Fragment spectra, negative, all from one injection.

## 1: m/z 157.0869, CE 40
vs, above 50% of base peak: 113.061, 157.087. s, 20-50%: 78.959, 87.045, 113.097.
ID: Ion formula C8H13O3-; adduct and structure open. (p = 0.99). Retention time: 0.3 min.
Assigned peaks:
- 87.045 = C4H7O2- (loss of C4H6O)
- 113.061 = C6H9O2- (loss of C2H4O)
- 113.097 = C7H13O- (loss of CO2)
- 157.087 = C8H13O3- precursor

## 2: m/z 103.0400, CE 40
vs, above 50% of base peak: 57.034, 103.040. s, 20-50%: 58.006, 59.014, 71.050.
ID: Ion formula C4H7O3-; adduct and structure open. (p = 1.00). Retention time: 0.3 min.
Assigned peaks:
- 57.034 = C3H5O- (loss of CH2O2)
- 59.014 = C2H3O2- (loss of C2H4O)
- 103.040 = C4H7O3- precursor

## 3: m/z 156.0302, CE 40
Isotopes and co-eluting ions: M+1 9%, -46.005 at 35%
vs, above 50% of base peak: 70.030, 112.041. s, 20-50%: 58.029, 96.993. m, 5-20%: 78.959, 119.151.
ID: Ion formula C6H6NO4-; adduct and structure open. (p = 1.00). Retention time: 0.3 min.
Assigned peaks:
- 58.029 = C2H4NO- (loss of C4H2O3)
- 70.030 = C3H4NO- (loss of C3H2O3)
- 96.993 = C4HO3- (loss of C2H5NO)
- 112.041 = C5H6NO2- (loss of CO2)

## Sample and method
Mass spectrometer: Thermo Q Exactive HF-X Orbitrap
Preparation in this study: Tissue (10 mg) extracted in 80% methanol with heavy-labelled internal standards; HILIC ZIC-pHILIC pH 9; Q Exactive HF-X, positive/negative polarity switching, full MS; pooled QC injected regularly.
Method: data-dependent MS/MS, negative mode
Run type: pooled QC
Sample: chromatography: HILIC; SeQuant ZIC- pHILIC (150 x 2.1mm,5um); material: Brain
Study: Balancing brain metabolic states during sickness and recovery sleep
